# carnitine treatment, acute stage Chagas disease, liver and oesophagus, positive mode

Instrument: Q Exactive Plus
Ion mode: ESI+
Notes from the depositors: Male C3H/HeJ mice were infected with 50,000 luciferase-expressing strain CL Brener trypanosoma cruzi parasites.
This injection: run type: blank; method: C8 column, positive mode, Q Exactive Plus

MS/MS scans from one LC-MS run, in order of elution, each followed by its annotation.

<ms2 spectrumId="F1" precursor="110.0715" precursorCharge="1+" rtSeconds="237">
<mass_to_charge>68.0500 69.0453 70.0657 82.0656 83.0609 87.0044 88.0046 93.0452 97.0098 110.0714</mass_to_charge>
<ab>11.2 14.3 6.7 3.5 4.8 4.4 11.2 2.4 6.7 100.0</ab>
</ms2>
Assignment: Composition C5H8N3+; not identified further. (p = 0.99).
Peak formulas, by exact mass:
68.0500: C4H6N+ (loss of CH2N2)
69.0453: C3H5N2+ (loss of C2H3N)
70.0657: C4H8N+ (loss of CN2)
83.0609: C4H7N2+ (loss of HCN)
93.0452: C5H5N2+ (loss of NH3)
110.0714: C5H8N3+ (precursor)

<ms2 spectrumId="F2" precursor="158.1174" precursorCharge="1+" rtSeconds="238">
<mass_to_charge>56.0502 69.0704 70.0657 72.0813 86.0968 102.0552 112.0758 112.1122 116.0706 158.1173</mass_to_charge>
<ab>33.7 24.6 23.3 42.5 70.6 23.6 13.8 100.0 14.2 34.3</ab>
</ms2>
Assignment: Ion C8H16NO2+, likely [M+H]+ of C8H15NO2; structure open. (p = 0.86).
Candidates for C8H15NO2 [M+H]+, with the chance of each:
0.13 2-(ethenylamino)-4-methylpentanoic acid, C=CNC(CC(C)C)C(=O)O
0.04 2-methyl-4-(2-methylpropyl)-1,3-oxazolidin-5-one, CC(C)CC1NC(C)OC1=O
0.83 none of these
Peak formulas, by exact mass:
56.0502: C3H6N+ (loss of C5H10O2)
69.0704: C5H9+ (loss of C3H7NO2)
70.0657: C4H8N+ (loss of C4H8O2)
72.0813: C4H10N+ (loss of C4H6O2)
86.0968: C5H12N+ (loss of C3H4O2)
102.0552: C4H8NO2+ (loss of C4H8)
112.0758: C6H10NO+ (loss of C2H6O)
112.1122: C7H14N+ (loss of CH2O2)
116.0706: C5H10NO2+ (loss of C3H6)
158.1173: C8H16NO2+ (precursor)

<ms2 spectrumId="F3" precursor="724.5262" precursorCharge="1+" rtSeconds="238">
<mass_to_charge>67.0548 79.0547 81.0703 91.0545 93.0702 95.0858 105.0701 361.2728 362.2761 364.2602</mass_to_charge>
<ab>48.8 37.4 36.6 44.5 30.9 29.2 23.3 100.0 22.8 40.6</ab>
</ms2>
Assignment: Composition C41H75NO7P+; not identified further. Likely class: Glycerophospholipids. (p = 1.00).
Peak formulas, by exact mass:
67.0548: C5H7+
79.0547: C6H7+
81.0703: C6H9+
91.0545: C7H7+
93.0702: C7H9+
95.0858: C7H11+
105.0701: C8H9+
361.2728: C23H37O3+
364.2602: C18H39NO4P+

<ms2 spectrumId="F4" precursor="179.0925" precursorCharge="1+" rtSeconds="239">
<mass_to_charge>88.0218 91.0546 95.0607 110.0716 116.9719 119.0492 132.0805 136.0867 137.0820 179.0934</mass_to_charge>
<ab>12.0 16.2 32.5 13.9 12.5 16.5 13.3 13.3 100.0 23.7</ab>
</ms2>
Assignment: Composition C8H11N4O+; not identified further. (p = 0.99).
Peak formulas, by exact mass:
95.0607: C5H7N2+ (loss of C3H4N2O)
110.0716: C5H8N3+ (loss of C3H3NO)
136.0867: C7H10N3+ (loss of HNCO)
137.0820: C6H9N4+ (loss of C2H2O)
179.0934: C8H11N4O+ (precursor)

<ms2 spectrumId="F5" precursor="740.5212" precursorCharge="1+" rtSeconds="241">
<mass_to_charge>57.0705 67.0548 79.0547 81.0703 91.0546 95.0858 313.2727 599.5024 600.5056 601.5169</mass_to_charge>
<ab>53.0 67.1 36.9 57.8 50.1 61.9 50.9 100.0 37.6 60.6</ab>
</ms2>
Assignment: Level 3: PE 36:4 | C41H74NO8P | [M+H]+.
Peak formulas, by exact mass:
57.0705: C4H9+
67.0548: C5H7+
79.0547: C6H7+
81.0703: C6H9+
91.0546: C7H7+
95.0858: C7H11+
313.2727: C19H37O3+
599.5024: C39H67O4+ (loss of C2H8NO4P)

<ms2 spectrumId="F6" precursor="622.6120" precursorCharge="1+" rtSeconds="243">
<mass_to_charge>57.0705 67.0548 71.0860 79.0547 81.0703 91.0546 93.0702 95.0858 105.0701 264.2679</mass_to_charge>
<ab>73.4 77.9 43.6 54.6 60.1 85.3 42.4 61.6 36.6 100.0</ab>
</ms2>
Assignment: Level 3: Cer 18:1;O2/22:0 | C40H79NO3 | [M+H]+. Double-bond positions are not determined.
Peak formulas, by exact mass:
57.0705: C4H9+
67.0548: C5H7+
71.0860: C5H11+
79.0547: C6H7+
81.0703: C6H9+
91.0546: C7H7+
93.0702: C7H9+
95.0858: C7H11+
105.0701: C8H9+
264.2679: C18H34N+

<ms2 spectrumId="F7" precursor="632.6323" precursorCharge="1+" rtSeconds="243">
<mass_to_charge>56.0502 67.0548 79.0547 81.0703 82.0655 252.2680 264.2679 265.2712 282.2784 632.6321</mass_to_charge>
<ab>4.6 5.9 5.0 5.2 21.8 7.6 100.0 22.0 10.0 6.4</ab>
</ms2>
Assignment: Head-group and chain ions give ceramide: Cer 18:1;O2/24:0, C42H83NO3, [M+H-H2O]+.
Peak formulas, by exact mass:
56.0502: C3H6N+
67.0548: C5H7+
79.0547: C6H7+
81.0703: C6H9+
82.0655: C5H8N+
252.2680: C17H34N+
264.2679: C18H34N+
282.2784: C18H36NO+
632.6321: C42H82NO2+ (precursor)

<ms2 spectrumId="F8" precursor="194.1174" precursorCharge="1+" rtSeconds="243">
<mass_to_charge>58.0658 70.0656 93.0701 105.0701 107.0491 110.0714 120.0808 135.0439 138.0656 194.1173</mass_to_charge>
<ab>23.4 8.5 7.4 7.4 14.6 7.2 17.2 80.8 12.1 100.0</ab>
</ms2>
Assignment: Composition C11H16NO2+; not identified further. (p = 0.99).
Peak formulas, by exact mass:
58.0658: C3H8N+ (loss of C8H8O2)
70.0656: C4H8N+ (loss of C7H8O2)
93.0701: C7H9+ (loss of C4H7NO2)
105.0701: C8H9+ (loss of C3H7NO2)
107.0491: C7H7O+ (loss of C4H9NO)
120.0808: C8H10N+ (loss of C3H6O2)
135.0439: C8H7O2+ (loss of C3H9N)
194.1173: C11H16NO2+ (precursor)

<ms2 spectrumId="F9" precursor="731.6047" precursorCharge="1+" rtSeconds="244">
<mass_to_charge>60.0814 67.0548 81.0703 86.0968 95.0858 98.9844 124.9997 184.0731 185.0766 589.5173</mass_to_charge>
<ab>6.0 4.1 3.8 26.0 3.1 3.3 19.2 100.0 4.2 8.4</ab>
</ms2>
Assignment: Lipid: SM 36:1;O2 (C41H83N2O6P, [M+H]+).
Peak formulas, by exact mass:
60.0814: C3H10N+
67.0548: C5H7+
86.0968: C5H12N+
124.9997: C2H6O4P+
184.0731: C5H15NO4P+

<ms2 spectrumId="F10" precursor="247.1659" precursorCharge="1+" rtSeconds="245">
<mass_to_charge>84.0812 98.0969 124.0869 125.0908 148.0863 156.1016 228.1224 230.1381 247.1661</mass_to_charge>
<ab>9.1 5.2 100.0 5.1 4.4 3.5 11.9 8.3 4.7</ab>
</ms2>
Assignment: Composition C12H19N6+; not identified further. (p = 0.99).
Peak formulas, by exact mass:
84.0812: C5H10N+ (loss of C7H9N5)
98.0969: C6H12N+ (loss of C6H7N5)
124.0869: C6H10N3+ (loss of C6H9N3)
148.0863: C8H10N3+ (loss of C4H9N3)
247.1661: C12H19N6+ (precursor)

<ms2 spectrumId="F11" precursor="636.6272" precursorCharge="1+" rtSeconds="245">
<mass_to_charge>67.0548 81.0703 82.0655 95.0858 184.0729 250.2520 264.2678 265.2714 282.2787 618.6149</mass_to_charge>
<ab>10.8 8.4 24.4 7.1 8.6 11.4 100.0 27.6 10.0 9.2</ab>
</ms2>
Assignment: Cer 18:1;O2/23:0, C41H81NO3, [M+H]+; ceramide by its class-specific fragments.
Peak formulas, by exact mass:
67.0548: C5H7+
81.0703: C6H9+
82.0655: C5H8N+
95.0858: C7H11+
264.2678: C18H34N+
282.2787: C18H36NO+

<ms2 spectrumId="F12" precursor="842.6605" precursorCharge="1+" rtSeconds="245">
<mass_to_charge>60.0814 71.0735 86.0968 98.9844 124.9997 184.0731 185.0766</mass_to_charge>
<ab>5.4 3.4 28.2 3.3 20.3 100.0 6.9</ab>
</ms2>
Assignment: Level 3: PC 40:2 | C48H92NO8P | [M+H]+.
Peak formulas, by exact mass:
60.0814: C3H10N+
86.0968: C5H12N+
124.9997: C2H6O4P+
184.0731: C5H15NO4P+

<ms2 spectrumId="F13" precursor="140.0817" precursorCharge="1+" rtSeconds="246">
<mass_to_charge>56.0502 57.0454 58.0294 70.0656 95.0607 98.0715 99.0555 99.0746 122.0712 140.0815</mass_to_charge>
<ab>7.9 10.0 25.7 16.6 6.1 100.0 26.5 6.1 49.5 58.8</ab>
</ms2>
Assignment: Composition C6H10N3O+; not identified further. (p = 0.99).
Peak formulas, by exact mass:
56.0502: C3H6N+ (loss of C3H4N2O)
57.0454: C2H5N2+ (loss of C4H5NO)
58.0294: C2H4NO+ (loss of C4H6N2)
70.0656: C4H8N+ (loss of C2H2N2O)
95.0607: C5H7N2+ (loss of CH3NO)
98.0715: C4H8N3+ (loss of C2H2O)
99.0555: C4H7N2O+ (loss of C2H3N)
122.0712: C6H8N3+ (loss of H2O)
140.0815: C6H10N3O+ (precursor)

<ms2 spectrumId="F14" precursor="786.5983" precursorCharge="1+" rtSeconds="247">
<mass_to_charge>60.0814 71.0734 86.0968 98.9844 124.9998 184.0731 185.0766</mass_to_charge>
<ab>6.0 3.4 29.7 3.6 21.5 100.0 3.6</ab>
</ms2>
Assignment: PC 36:2, C44H84NO8P, [M+H]+; phosphatidylcholine by its class-specific fragments.
Peak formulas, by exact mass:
60.0814: C3H10N+
86.0968: C5H12N+
124.9998: C2H6O4P+
184.0731: C5H15NO4P+

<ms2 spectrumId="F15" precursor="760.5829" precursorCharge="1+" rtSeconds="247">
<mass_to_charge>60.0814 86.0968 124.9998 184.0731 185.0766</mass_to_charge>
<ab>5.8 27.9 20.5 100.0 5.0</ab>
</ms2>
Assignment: Fragments are those of a phosphatidylcholine. Mass fits PC 34:1, C42H82NO8P, as [M+H]+. Only the total of carbons and double bonds is known.
Peak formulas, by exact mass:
60.0814: C3H10N+
86.0968: C5H12N+
124.9998: C2H6O4P+
184.0731: C5H15NO4P+

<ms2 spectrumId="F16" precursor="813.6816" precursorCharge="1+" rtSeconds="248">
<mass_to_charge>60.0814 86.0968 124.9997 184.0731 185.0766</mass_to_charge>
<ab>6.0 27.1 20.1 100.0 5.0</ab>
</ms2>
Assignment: Level 3: SM 42:2;O2 | C47H93N2O6P | [M+H]+.
Peak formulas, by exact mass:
60.0814: C3H10N+
86.0968: C5H12N+
124.9997: C2H6O4P+
184.0731: C5H15NO4P+

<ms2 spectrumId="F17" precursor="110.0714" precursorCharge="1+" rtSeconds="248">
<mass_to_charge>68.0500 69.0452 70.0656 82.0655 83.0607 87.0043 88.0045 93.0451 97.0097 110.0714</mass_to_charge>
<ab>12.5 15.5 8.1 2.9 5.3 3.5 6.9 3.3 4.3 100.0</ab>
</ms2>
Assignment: Composition C5H8N3+; not identified further. (p = 1.00).
Peak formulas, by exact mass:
68.0500: C4H6N+ (loss of CH2N2)
69.0452: C3H5N2+ (loss of C2H3N)
70.0656: C4H8N+ (loss of CN2)
83.0607: C4H7N2+ (loss of HCN)
93.0451: C5H5N2+ (loss of NH3)
110.0714: C5H8N3+ (precursor)

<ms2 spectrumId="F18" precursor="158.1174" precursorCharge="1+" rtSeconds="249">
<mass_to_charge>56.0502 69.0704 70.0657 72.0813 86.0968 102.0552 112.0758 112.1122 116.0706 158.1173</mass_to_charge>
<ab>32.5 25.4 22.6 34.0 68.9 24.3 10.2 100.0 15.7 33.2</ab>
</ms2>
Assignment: Ion C8H16NO2+, likely [M+H]+ of C8H15NO2; structure open. (p = 0.86).
Candidates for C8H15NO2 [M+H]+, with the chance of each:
0.13 2-(ethenylamino)-4-methylpentanoic acid, C=CNC(CC(C)C)C(=O)O
0.04 2-methyl-4-(2-methylpropyl)-1,3-oxazolidin-5-one, CC(C)CC1NC(C)OC1=O
0.83 none of these
Peak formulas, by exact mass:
56.0502: C3H6N+ (loss of C5H10O2)
69.0704: C5H9+ (loss of C3H7NO2)
70.0657: C4H8N+ (loss of C4H8O2)
72.0813: C4H10N+ (loss of C4H6O2)
86.0968: C5H12N+ (loss of C3H4O2)
102.0552: C4H8NO2+ (loss of C4H8)
112.0758: C6H10NO+ (loss of C2H6O)
112.1122: C7H14N+ (loss of CH2O2)
116.0706: C5H10NO2+ (loss of C3H6)
158.1173: C8H16NO2+ (precursor)

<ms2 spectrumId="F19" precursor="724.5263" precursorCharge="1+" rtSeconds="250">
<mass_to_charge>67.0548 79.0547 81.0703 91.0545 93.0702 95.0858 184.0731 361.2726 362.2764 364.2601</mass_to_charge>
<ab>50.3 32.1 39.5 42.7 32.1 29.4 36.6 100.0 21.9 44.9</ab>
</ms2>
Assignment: Composition C41H75NO7P+; not identified further. (p = 1.00).
Peak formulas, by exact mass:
67.0548: C5H7+
79.0547: C6H7+
81.0703: C6H9+
91.0545: C7H7+
93.0702: C7H9+
95.0858: C7H11+
184.0731: C5H15NO4P+
361.2726: C23H37O3+
364.2601: C18H39NO4P+

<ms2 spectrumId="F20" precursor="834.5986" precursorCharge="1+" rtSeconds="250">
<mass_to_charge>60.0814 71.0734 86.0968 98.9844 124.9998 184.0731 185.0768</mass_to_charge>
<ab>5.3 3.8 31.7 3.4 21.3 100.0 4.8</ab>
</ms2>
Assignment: Lipid PC 40:6 (C48H84NO8P, [M+H]+); chains and positions are not fixed. (p = 0.99).
Peak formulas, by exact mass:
60.0814: C3H10N+
86.0968: C5H12N+
124.9998: C2H6O4P+
184.0731: C5H15NO4P+

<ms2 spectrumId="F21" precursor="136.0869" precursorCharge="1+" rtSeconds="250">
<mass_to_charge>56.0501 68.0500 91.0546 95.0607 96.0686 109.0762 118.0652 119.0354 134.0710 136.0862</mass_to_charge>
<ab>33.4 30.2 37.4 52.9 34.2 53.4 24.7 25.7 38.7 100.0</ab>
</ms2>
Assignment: Composition C7H10N3+; not identified further. (p = 0.96).
Peak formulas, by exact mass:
56.0501: C3H6N+ (loss of C4H4N2)
68.0500: C4H6N+ (loss of C3H4N2)
95.0607: C5H7N2+ (loss of C2H3N)
109.0762: C6H9N2+ (loss of HCN)
136.0862: C7H10N3+ (precursor)

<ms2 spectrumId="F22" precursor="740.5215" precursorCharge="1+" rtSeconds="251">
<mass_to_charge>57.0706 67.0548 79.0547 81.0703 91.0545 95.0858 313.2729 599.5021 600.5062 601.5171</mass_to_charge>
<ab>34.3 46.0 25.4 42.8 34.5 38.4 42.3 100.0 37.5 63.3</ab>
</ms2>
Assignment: Level 3: PE 36:4 | C41H74NO8P | [M+H]+. Only the total of carbons and double bonds is known.
Peak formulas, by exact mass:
57.0706: C4H9+
67.0548: C5H7+
79.0547: C6H7+
81.0703: C6H9+
91.0545: C7H7+
95.0858: C7H11+
313.2729: C19H37O3+
599.5021: C39H67O4+ (loss of C2H8NO4P)
601.5171: C39H69O4+ (loss of C2H6NO4P)

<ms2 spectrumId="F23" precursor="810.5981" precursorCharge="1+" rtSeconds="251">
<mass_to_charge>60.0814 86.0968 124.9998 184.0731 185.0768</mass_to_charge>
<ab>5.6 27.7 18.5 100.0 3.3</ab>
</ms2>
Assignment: [M+H]+ of PC 38:4, C46H84NO8P (rule-based lipid annotation).
Peak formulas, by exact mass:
60.0814: C3H10N+
86.0968: C5H12N+
124.9998: C2H6O4P+
184.0731: C5H15NO4P+

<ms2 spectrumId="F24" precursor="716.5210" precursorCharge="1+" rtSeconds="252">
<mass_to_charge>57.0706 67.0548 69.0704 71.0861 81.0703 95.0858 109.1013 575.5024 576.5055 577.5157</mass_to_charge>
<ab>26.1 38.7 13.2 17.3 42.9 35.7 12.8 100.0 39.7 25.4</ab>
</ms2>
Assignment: Composition C39H75NO8P+; not identified further. (p = 1.00).
Peak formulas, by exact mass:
57.0706: C4H9+
67.0548: C5H7+
69.0704: C5H9+
71.0861: C5H11+
81.0703: C6H9+
95.0858: C7H11+
109.1013: C8H13+
575.5024: C37H67O4+ (loss of C2H8NO4P)

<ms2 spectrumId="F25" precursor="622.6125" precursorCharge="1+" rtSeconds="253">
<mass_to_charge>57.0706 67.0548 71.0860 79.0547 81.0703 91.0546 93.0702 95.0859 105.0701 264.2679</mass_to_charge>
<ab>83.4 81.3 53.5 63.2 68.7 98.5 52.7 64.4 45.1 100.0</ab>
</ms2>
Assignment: ceramide; Cer 18:1;O2/22:0; C40H79NO3; [M+H]+.
Peak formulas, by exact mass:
57.0706: C4H9+
67.0548: C5H7+
71.0860: C5H11+
79.0547: C6H7+
81.0703: C6H9+
91.0546: C7H7+
93.0702: C7H9+
95.0859: C7H11+
105.0701: C8H9+
264.2679: C18H34N+

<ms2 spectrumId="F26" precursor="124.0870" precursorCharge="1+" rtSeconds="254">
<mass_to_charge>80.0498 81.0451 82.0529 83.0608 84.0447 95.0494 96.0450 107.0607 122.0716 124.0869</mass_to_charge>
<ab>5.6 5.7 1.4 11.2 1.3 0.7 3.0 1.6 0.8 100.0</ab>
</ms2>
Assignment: Composition C6H10N3+; not identified further. (p = 1.00).
Peak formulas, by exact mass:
80.0498: C5H6N+ (loss of CH4N2)
81.0451: C4H5N2+ (loss of C2H5N)
83.0608: C4H7N2+ (loss of C2H3N)
107.0607: C6H7N2+ (loss of NH3)
124.0869: C6H10N3+ (precursor)

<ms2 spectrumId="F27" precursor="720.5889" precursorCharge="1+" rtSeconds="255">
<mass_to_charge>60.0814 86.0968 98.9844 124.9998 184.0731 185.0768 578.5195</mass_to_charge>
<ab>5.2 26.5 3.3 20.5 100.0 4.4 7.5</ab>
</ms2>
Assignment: ether phosphatidylcholine; PC O-32:0; C40H82NO7P; [M+H]+. Sum composition; the individual chains are not resolved.
Peak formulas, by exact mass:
60.0814: C3H10N+
86.0968: C5H12N+
124.9998: C2H6O4P+
184.0731: C5H15NO4P+

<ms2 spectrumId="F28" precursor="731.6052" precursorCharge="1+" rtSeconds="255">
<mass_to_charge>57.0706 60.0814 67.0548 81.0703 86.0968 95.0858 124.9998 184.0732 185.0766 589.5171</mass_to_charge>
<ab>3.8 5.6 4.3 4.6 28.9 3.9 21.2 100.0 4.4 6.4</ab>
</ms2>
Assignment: Fragments are those of a sphingomyelin. Mass fits SM 36:1;O2, C41H83N2O6P, as [M+H]+.
Peak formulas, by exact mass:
60.0814: C3H10N+
67.0548: C5H7+
81.0703: C6H9+
86.0968: C5H12N+
124.9998: C2H6O4P+
184.0732: C5H15NO4P+

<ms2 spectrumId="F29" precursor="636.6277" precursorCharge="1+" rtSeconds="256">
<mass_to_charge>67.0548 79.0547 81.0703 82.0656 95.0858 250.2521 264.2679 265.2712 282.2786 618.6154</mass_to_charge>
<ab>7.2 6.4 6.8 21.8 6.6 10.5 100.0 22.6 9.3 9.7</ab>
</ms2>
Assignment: Head-group and chain ions give ceramide: Cer 18:1;O2/23:0, C41H81NO3, [M+H]+. Double-bond positions are not determined.
Peak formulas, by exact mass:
67.0548: C5H7+
79.0547: C6H7+
81.0703: C6H9+
82.0656: C5H8N+
95.0858: C7H11+
250.2521: C17H32N+
264.2679: C18H34N+
282.2786: C18H36NO+

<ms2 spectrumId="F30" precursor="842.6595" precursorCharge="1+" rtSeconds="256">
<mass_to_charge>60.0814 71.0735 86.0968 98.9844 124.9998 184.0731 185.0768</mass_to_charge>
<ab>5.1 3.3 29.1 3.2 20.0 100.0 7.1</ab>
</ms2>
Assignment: phosphatidylcholine; PC 40:2; C48H92NO8P; [M+H]+. Only the total of carbons and double bonds is known.
Peak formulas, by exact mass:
60.0814: C3H10N+
86.0968: C5H12N+
124.9998: C2H6O4P+
184.0731: C5H15NO4P+
